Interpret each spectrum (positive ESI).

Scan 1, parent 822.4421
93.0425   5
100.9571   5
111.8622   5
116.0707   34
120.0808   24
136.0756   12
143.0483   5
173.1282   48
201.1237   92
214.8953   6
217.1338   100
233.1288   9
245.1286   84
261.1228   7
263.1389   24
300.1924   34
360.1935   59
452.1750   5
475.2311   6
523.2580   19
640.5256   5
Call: C42H60N7O10+; most likely C42H59N7O10 as [M+H]+. No structure assigned. RT = 188 s.
Annotated peaks: 116.0707 C5H10NO2+; 120.0808 C8H10N+; 136.0756 C8H10NO+; 173.1282 C8H17N2O2+; 201.1237 C9H17N2O3+; 217.1338 C13H17N2O+; 233.1288 C13H17N2O2+; 245.1286 C14H17N2O2+; 261.1228 C14H17N2O3+; 263.1389 C14H19N2O3+
Structure candidates for C42H59N7O10 [M+H]+, most likely first: CC(C)CC(NC(=O)C(N)CO)C(=O)NC(C(=O)NC(Cc1ccc(O)cc1)C(=O)N1CCCC1C(=O)NC(Cc1ccccc1)C(=O)N1CCCC1C(=O)O)C(C)C (in silico), p=0.08; CCC(C)C(NC(=O)C(N)CO)C(=O)NC(C(=O)NC(Cc1ccc(O)cc1)C(=O)N1CCCC1C(=O)NC(Cc1ccccc1)C(=O)N1CCCC1C(=O)O)C(C)C (in silico), p=0.03; not listed, p=0.89

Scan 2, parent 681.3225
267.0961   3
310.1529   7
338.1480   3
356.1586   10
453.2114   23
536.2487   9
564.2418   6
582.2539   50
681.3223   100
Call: C32H46N6NaO9+; most likely C32H46N6O9 as [M+Na]+. No structure assigned. RT = 158 s.
Annotated peaks: 310.1529 C16H21N3NaO2+; 338.1480 C17H21N3NaO3+; 356.1586 C17H23N3NaO4+; 564.2418 C27H35N5NaO7+ loss of C5H11NO2; 681.3223 C32H46N6NaO9+ (precursor)

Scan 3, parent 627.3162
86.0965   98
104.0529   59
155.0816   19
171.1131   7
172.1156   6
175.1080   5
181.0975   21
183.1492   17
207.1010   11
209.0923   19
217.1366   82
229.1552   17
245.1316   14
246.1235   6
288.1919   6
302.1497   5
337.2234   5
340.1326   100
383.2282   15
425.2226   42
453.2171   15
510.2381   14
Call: C28H47N6O8S+; most likely C28H46N6O8S as [M+H]+. No structure assigned. RT = 169 s.
Annotated peaks: 86.0965 C5H12N+; 104.0529 C4H10NS+; 155.0816 C7H11N2O2+; 171.1131 C8H15N2O2+; 172.1156 C9H18NS+; 175.1080 C7H15N2O3+; 181.0975 C9H13N2O2+; 183.1492 C10H19N2O+; 207.1010 C12H15O3+; 209.0923 C10H13N2O3+; 217.1366 C10H21N2OS+; 229.1552 C11H21N2O3+; 246.1235 C13H16N3O2+; 288.1919 C13H26N3O4+; 425.2226 C20H33N4O4S+; 453.2171 C21H33N4O5S+ loss of C7H14N2O3; 510.2381 C23H36N5O6S+ loss of C5H11NO2

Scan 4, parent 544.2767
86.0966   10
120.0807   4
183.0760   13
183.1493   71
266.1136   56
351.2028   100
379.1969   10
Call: C27H38N5O7+; most likely C27H37N5O7 as [M+H]+. No structure assigned. RT = 174 s.
Annotated peaks: 86.0966 C5H12N+; 120.0807 C8H10N+; 183.0760 C8H11N2O3+; 183.1493 C10H19N2O+; 266.1136 C12H16N3O4+; 351.2028 C17H27N4O4+ loss of C10H11NO3; 379.1969 C18H27N4O5+ loss of C9H11NO2
Structure candidates for C27H37N5O7 [M+H]+, most likely first: CCC(C)C(NC(=O)C1CCCN1C(=O)CNC(=O)C1CCC(=O)N1)C(=O)NC(Cc1ccccc1)C(=O)O (in silico), p=0.21; not listed, p=0.79

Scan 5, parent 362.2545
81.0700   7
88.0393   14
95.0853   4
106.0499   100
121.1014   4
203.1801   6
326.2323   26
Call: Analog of 3-hydroxylauroyl serine (CCCCCCCCCC(O)CC(=O)NC(CO)C(=O)O); mass difference +58.0419, +C3H6O. 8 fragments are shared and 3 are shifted. Formula C18H35NO6, [M+H]+. The formula is firmer than the structure. RT = 193 s.
Annotated peaks: 81.0700 C6H9+; 88.0393 C3H6NO2+; 95.0853 C7H11+; 106.0499 C3H8NO3+; 121.1014 C9H13+; 326.2323 C18H32NO4+ loss of 2 H2O

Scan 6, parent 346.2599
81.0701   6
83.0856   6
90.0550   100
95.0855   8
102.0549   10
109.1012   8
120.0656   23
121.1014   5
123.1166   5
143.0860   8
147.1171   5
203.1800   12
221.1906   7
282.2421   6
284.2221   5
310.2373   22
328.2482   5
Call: C18H36NO5+; most likely C18H35NO5 as [M+H]+. No structure assigned. RT = 211 s.
Annotated peaks: 81.0701 C6H9+; 83.0856 C6H11+; 90.0550 C3H8NO2+; 95.0855 C7H11+; 102.0549 C4H8NO2+; 109.1012 C8H13+; 120.0656 C4H10NO3+; 121.1014 C9H13+; 123.1166 C9H15+; 143.0860 C11H11+; 147.1171 C11H15+ loss of C7H21NO5; 203.1800 C15H23+ loss of C3H13NO5; 221.1906 C15H25O+ loss of C3H11NO4; 282.2421 C17H32NO2+ loss of CH2O2 + H2O; 284.2221 C16H30NO3+ loss of C2H6O2; 310.2373 C18H32NO3+ loss of 2 H2O; 328.2482 C18H34NO4+ loss of H2O

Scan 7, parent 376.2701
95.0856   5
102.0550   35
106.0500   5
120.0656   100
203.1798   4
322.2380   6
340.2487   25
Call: C19H38NO6+; most likely C19H37NO6 as [M+H]+. No structure assigned. RT = 200 s.
Annotated peaks: 95.0856 C7H11+; 102.0550 C4H8NO2+; 106.0500 C3H8NO3+; 120.0656 C4H10NO3+; 203.1798 C15H23+ loss of C4H15NO6; 322.2380 C19H32NO3+ loss of 3 H2O; 340.2487 C19H34NO4+ loss of 2 H2O

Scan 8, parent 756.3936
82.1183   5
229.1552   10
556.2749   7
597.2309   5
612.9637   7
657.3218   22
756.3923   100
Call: Not annotated. RT = 173 s

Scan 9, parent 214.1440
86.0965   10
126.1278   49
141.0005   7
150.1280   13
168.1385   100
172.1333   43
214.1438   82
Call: C11H20NO3+; most likely C11H19NO3 as [M+H]+. No structure assigned. RT = 201 s.
Annotated peaks: 86.0965 C5H12N+ loss of C6H8O3; 126.1278 C8H16N+ loss of C3H4O3; 150.1280 C10H16N+ loss of CH2O2 + H2O; 168.1385 C10H18NO+ loss of CH2O2; 172.1333 C9H18NO2+ loss of C2H2O; 214.1438 C11H20NO3+ (precursor)
Structure candidates for C11H19NO3 [M+H]+, most likely first: 4-methyl-2-[[(Z)-4-oxopent-2-en-2-yl]amino]pentanoic acid, CC(=O)C=C(C)NC(CC(C)C)C(=O)O, p=0.30; CCC(C)C(NC(C)=CC(C)=O)C(=O)O (in silico), p=0.03; not listed, p=0.67

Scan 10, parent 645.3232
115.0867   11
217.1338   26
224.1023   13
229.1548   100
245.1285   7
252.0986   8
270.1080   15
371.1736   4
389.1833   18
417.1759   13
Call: Unassigned. RT = 173 s

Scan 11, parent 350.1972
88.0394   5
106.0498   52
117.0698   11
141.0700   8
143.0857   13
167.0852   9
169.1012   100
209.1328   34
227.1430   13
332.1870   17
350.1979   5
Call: Ion formula probably C19H28NO5+. RT = 212 s.
Annotated peaks: 88.0394 C3H6NO2+; 106.0498 C3H8NO3+; 117.0698 C9H9+; 141.0700 C11H9+; 143.0857 C11H11+; 167.0852 C13H11+ loss of C6H17NO5; 169.1012 C13H13+ loss of C6H15NO5; 209.1328 C16H17+ loss of C3H11NO5; 227.1430 C16H19O+ loss of C3H9NO4; 332.1870 C19H26NO4+ loss of H2O; 350.1979 C19H28NO5+ (precursor)

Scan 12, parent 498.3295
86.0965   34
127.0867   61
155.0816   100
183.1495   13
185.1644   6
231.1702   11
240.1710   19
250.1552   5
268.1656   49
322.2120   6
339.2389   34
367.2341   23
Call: C24H44N5O6+; most likely C24H43N5O6 as [M+H]+. No structure assigned. Likely class: Polypeptides. RT = 159 s.
Annotated peaks: 86.0965 C5H12N+; 127.0867 C6H11N2O+; 155.0816 C7H11N2O2+; 183.1495 C10H19N2O+; 185.1644 C10H21N2O+; 231.1702 C11H23N2O3+; 240.1710 C12H22N3O2+; 250.1552 C13H20N3O2+; 268.1656 C13H22N3O3+; 322.2120 C17H28N3O3+ loss of C7H16N2O3; 339.2389 C17H31N4O3+ loss of C7H13NO3; 367.2341 C18H31N4O4+ loss of C6H13NO2

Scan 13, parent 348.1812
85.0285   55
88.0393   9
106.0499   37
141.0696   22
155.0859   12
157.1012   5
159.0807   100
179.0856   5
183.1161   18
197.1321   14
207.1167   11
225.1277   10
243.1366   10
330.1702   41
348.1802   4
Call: C19H26NO5+; most likely C19H25NO5 as [M+H]+. No structure assigned. RT = 208 s.
Annotated peaks: 85.0285 C4H5O2+; 88.0393 C3H6NO2+; 106.0499 C3H8NO3+; 141.0696 C11H9+; 155.0859 C12H11+ loss of C7H15NO5; 157.1012 C12H13+ loss of C7H13NO5; 159.0807 C11H11O+ loss of C8H15NO4; 179.0856 C14H11+ loss of C5H15NO5; 183.1161 C14H15+ loss of C5H11NO5; 197.1321 C15H17+ loss of C4H9NO5; 207.1167 C16H15+ loss of C3H11NO5; 225.1277 C16H17O+ loss of C3H9NO4; 330.1702 C19H24NO4+ loss of H2O; 348.1802 C19H26NO5+ (precursor)

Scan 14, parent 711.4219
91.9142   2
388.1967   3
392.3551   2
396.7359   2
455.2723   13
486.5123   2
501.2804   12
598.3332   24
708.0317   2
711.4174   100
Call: Not annotated. RT = 166 s

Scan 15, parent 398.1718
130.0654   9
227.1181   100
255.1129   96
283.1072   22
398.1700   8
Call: C21H24N3O5+; most likely C21H23N3O5 as [M+H]+. No structure assigned. Likely class: Carboxylic acids and derivatives. RT = 175 s.
Annotated peaks: 130.0654 C9H8N+; 227.1181 C14H15N2O+ loss of C7H9NO4; 255.1129 C15H15N2O2+ loss of C6H9NO3; 283.1072 C16H15N2O3+ loss of C5H9NO2; 398.1700 C21H24N3O5+ (precursor)

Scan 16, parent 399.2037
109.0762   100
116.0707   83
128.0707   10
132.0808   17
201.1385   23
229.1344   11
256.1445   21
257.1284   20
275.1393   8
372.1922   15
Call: C21H27N4O4+; most likely C21H26N4O4 as [M+H]+. No structure assigned. Likely class: Carboxylic acids and derivatives. RT = 197 s.
Annotated peaks: 109.0762 C6H9N2+; 116.0707 C5H10NO2+; 128.0707 C6H10NO2+; 132.0808 C9H10N+; 201.1385 C13H17N2+ loss of C8H10N2O4; 229.1344 C14H17N2O+ loss of C7H10N2O3; 256.1445 C15H18N3O+ loss of C6H9NO3; 257.1284 C15H17N2O2+ loss of C6H10N2O2; 275.1393 C15H19N2O3+ loss of C6H8N2O; 372.1922 C20H26N3O4+ loss of HCN
Structure candidates for C21H26N4O4 [M+H]+, most likely first: N#CCN1CCCC1C(=O)NC(Cc1ccccc1)C(=O)N1CCCC1C(=O)O (in silico), p=0.17; not listed, p=0.83

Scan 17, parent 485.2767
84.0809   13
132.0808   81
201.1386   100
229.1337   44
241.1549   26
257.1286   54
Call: Composition C26H37N4O5+; not identified further. Likely class: Carboxylic acids and derivatives. RT = 177 s.
Annotated peaks: 84.0809 C5H10N+; 132.0808 C9H10N+; 201.1386 C13H17N2+; 229.1337 C14H17N2O+; 241.1549 C12H21N2O3+; 257.1286 C15H17N2O2+

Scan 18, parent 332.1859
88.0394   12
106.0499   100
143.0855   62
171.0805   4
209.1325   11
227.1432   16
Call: Composition C19H26NO4+; not identified further. RT = 205 s.
Annotated peaks: 88.0394 C3H6NO2+; 106.0499 C3H8NO3+; 143.0855 C11H11+ loss of C8H15NO4; 171.0805 C12H11O+ loss of C7H15NO3; 209.1325 C16H17+ loss of C3H9NO4; 227.1432 C16H19O+ loss of C3H7NO3

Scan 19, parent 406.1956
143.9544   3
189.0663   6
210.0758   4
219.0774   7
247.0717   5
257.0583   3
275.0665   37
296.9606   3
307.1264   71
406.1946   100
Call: C18H29N3NaO6+; most likely C18H29N3O6 as [M+Na]+. No structure assigned. Another ion of the same compound would help confirm this. RT = 194 s.
Annotated peaks: 189.0663 C10H9N2O2+; 210.0758 C10H12NO4+ loss of C8H17N2NaO2; 307.1264 C13H20N2NaO5+ loss of C5H9NO; 406.1946 C18H29N3NaO6+ (precursor)

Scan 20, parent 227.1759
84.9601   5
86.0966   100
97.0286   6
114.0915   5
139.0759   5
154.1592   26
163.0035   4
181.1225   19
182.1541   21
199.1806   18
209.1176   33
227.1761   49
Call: Composition C12H23N2O2+; not identified further. Likely class: Carboxylic acids and derivatives. Possibly formed in the source. RT = 175 s.
Annotated peaks: 86.0966 C5H12N+ loss of C7H11NO2; 97.0286 C5H5O2+ loss of C7H18N2; 114.0915 C6H12NO+ loss of C6H11NO; 139.0759 C8H11O2+ loss of C4H12N2; 154.1592 C10H20N+ loss of C2H3NO2; 181.1225 C11H17O2+ loss of CH6N2; 182.1541 C11H20NO+ loss of CH3NO; 199.1806 C11H23N2O+ loss of CO; 227.1761 C12H23N2O2+ (precursor)

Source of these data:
The study covers: Pseudomonas, Bacillus
MS platform: Q Exactive
Preparation in this study: Agar sections from petri dish cultures on LB; UHPLC C18 Kinetex column, water/acetonitrile with 0.1% formic acid gradient; Q Exactive positive mode data-dependent MS/MS.
Time: 72 h
Medium: LB agar
Project: Pseud Bac timecourse 2
MassIVE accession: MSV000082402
